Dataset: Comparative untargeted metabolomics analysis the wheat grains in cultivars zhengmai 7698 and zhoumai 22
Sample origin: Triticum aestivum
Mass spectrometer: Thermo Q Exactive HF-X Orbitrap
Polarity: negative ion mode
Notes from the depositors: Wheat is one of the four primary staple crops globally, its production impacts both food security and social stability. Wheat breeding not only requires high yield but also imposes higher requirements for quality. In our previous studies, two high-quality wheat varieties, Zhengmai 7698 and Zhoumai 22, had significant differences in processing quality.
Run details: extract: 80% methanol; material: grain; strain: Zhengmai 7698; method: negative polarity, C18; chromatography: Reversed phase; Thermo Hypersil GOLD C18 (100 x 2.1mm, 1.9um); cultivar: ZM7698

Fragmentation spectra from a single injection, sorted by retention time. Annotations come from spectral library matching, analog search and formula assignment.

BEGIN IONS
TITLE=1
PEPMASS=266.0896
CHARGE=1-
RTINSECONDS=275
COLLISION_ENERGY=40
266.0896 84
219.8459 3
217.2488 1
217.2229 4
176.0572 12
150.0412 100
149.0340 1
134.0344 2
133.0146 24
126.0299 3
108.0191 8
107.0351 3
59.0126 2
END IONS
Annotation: Peaks explained: 176.0572 C7H6N5O-, 150.0412 C5H4N5O-, 126.0299 C4H4N3O2-, 108.0191 C4H2N3O-. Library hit: 2'-Deoxyguanosine; C10H13N5O4; [M-H]-; N=c1nc(O)c2ncn(C3CC(O)C(CO)O3)c2[nH]1. Class: Purine nucleosides.

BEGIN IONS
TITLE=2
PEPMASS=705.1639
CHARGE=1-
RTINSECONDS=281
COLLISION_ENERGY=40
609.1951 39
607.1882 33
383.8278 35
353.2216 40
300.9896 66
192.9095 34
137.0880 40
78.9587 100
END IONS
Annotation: Peaks explained: 609.1951 C27H31F2N4O10-, 137.0880 C5H11F2N2-, 78.9587 CClO2-. The ion is best explained as C28H32ClF2N4O13-.

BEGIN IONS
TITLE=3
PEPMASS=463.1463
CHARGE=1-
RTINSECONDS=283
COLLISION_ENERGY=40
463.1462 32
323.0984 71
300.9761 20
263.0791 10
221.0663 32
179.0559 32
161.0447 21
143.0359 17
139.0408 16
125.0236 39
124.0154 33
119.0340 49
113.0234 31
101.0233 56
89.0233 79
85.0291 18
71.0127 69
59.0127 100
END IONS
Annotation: Fragments: 89.0233 C3H5O3-, 59.0127 C2H3O2-. C19H27O13-; most likely C19H28O13 as [M-H]-. No structure assigned.

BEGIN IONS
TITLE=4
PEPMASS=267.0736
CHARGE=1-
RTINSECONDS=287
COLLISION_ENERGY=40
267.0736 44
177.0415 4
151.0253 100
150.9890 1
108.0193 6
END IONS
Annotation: Fragments: 151.0253 C5H3N4O2-, 108.0193 C4H2N3O-. Ion formula C10H11N4O5-; adduct and structure open. Likely class: Purine nucleosides.

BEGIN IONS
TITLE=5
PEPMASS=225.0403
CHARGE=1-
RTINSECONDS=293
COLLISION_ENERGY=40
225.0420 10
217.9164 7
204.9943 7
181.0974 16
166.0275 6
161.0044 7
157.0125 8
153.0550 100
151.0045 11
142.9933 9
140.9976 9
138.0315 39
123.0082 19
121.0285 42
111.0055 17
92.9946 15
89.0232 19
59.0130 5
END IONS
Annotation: Main product ions: 153.0550 C8H9O3-, 121.0285 C7H5O2-. Ion formula C10H9O6-; adduct and structure open.

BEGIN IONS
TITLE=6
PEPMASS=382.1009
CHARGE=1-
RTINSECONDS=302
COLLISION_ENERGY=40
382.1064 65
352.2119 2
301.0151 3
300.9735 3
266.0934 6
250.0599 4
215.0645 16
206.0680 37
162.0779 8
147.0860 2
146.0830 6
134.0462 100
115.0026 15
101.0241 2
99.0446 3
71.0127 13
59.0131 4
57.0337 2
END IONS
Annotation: Putatively S-N6-succinyladenosine (C14H17N5O8, [M-H]-): O=C(O)CC(Nc1ncnc2c1ncn2C1OC(CO)C(O)C1O)C(=O)O

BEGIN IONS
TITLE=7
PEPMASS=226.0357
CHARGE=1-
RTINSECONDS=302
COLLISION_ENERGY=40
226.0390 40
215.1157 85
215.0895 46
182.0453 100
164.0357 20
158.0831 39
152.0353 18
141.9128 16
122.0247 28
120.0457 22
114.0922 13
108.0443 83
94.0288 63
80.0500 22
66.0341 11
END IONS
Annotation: Fragments: 182.0453 C8H8NO4-, 122.0247 C6H4NO2-, 108.0443 C6H6NO-, 94.0288 C5H4NO-, 80.0500 C5H6N-, 66.0341 C4H4N-. Ion formula C9H8NO6-; adduct and structure open.

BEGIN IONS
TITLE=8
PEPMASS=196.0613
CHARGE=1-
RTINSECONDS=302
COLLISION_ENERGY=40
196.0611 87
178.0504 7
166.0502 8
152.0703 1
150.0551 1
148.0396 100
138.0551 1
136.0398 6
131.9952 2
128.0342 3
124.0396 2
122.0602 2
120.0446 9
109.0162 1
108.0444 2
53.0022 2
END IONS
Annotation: C9H10NO4-; most likely C9H11NO4 as [M-H]-. No structure assigned.

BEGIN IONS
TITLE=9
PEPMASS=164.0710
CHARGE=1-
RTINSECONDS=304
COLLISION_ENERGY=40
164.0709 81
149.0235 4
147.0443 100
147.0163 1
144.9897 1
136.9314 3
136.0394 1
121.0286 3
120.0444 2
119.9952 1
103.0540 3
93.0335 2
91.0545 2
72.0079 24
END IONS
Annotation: Peaks explained: 147.0443 C9H7O2-, 72.0079 C2H2NO2-. Ion formula C9H10NO2-; adduct and structure open.

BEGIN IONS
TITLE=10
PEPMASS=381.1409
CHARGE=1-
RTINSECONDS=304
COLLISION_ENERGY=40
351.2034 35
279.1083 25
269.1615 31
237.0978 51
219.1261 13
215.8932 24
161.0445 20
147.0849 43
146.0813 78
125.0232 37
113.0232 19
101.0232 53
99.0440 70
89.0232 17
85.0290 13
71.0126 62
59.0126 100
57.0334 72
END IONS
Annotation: Main product ions: 99.0440 C5H7O2-, 71.0126 C3H3O2-, 59.0126 C2H3O2-, 57.0334 C3H5O-. Ion formula C15H25O11-; adduct and structure open.

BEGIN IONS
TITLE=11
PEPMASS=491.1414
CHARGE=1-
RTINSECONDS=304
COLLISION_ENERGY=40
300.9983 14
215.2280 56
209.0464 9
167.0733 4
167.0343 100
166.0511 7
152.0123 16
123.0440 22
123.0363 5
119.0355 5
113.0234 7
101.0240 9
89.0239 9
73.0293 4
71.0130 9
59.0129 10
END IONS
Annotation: Main product ions: 167.0343 C8H7O4-, 123.0440 C7H7O2-, 89.0239 C3H5O3-, 59.0129 C2H3O2-. Ion formula C20H27O14-; adduct and structure open. Likely class: Tannins.

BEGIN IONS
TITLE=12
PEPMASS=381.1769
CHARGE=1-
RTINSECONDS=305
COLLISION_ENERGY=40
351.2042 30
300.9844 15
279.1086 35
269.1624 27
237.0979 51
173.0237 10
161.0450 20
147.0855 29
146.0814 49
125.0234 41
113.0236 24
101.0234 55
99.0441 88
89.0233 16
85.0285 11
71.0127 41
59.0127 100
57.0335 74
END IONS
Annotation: Fragments: 125.0234 C6H5O3-, 101.0234 C4H5O3-, 99.0441 C5H7O2-, 71.0127 C3H3O2-, 59.0127 C2H3O2-, 57.0335 C3H5O-. Ion formula C16H29O10-; adduct and structure open.

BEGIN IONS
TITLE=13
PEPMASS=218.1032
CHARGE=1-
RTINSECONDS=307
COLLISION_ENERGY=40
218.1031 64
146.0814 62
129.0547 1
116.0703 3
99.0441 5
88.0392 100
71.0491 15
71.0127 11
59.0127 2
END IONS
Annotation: Main product ions: 146.0814 C6H12NO3-, 88.0392 C3H6NO2-. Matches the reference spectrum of pantothenic acid. Formula C9H17NO5, ion [M-H]-, structure CC(C)(CO)C(O)C(=O)NCCC(=O)O. Compound class: Organooxygen compounds.

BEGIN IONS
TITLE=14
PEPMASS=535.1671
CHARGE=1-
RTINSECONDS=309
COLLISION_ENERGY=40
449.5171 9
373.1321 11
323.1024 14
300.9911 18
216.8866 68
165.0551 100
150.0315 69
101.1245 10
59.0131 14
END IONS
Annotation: Peaks explained: 165.0551 C9H9O3-, 59.0131 C2H3O2-. Ion formula C22H31O15-; adduct and structure open. Likely class: Organooxygen compounds.

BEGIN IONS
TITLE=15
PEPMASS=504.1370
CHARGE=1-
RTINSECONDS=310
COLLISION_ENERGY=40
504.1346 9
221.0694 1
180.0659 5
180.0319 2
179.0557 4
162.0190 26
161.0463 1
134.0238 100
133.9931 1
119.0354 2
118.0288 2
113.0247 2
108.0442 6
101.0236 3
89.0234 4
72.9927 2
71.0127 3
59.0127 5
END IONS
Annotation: Fragments: 134.0238 C7H4NO2-, 108.0442 C6H6NO-, 59.0127 C2H3O2-. DIBOA + O-Hex-Hex, O=C1C(OC2OC(CO)C(OC3OC(CO)C(O)C(O)C3O)C(O)C2O)Oc2ccccc2N1O or a close isomer (C20H27NO14, [M-H]-). Likely class: Benzoxazines.
Chance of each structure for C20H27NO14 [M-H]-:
DIBOA + O-Hex-Hex, O=C1C(OC2OC(CO)C(OC3OC(CO)C(O)C(O)C3O)C(O)C2O)Oc2ccccc2N1O 0.13
O=C1C(OC2OC(CO)C(O)C(OC3OC(CO)C(O)C(O)C3O)C2O)Oc2ccccc2N1O (in silico) 0.06
other 0.81

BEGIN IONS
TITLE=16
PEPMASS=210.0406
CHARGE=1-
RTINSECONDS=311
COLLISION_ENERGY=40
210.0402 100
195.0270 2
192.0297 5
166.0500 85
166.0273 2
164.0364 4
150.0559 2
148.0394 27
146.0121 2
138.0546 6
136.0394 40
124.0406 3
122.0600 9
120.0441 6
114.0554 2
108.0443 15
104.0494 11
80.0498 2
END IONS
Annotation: Main product ions: 166.0500 C8H8NO3-, 148.0394 C8H6NO2-, 136.0394 C7H6NO2-, 122.0600 C7H8NO-, 108.0443 C6H6NO-, 104.0494 C7H6N-. C9H8NO5-; most likely C9H9NO5 as [M-H]-. No structure assigned.
Chance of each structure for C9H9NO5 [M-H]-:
Betalamic acid, O=CC=C1C=C(C(=O)O)NC(C(=O)O)C1 0.07
O=C(O)C(=O)C=CC1=CNC(C(=O)O)C1 0.06
O=CC(C(=O)O)=C1C=CNC(C(=O)O)C1 0.05
other 0.82

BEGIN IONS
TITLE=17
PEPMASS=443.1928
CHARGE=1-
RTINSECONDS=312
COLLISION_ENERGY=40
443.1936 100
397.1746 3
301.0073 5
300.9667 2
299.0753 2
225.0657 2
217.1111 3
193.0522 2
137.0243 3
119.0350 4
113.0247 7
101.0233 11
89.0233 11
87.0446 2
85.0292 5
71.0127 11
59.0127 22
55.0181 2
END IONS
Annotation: Peaks explained: 119.0350 C4H7O4-, 101.0233 C4H5O3-, 89.0233 C3H5O3-, 85.0292 C4H5O2-, 71.0127 C3H3O2-, 59.0127 C2H3O2-. Level 3: C21H32O10 | [M-H]- | CC(C=CC1(O)C2(C)COC1(C)CC(OC1OC(CO)C(O)C(O)C1O)C2)=CC(=O)O or isomer

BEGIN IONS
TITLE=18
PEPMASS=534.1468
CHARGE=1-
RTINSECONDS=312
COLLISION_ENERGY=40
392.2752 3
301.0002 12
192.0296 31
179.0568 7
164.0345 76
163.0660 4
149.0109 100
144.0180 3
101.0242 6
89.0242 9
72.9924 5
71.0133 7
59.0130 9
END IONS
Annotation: Assigned ions: 192.0296 C9H6NO4-, 164.0345 C8H6NO3-. Ion formula C21H28NO15-; adduct and structure open. Likely class: Benzoxazines.

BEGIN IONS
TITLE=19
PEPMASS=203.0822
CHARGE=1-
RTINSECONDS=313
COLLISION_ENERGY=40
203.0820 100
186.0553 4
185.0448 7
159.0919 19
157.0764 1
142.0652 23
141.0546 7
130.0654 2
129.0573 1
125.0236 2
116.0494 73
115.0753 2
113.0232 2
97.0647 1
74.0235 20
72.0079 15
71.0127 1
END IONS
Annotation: C11H12N2O2, seen as [M-H]-. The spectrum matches Tryptophan, NC(Cc1c[nH]c2ccccc12)C(=O)O (MSI level 2). Stereochemistry is not determined.

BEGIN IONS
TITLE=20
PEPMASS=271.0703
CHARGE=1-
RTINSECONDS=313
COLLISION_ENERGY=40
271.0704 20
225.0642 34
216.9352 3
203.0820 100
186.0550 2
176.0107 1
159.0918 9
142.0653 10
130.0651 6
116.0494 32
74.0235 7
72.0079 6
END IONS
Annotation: Ion formula C12H12N2NaO4-; adduct and structure open. Another ion of the same compound would help confirm this.
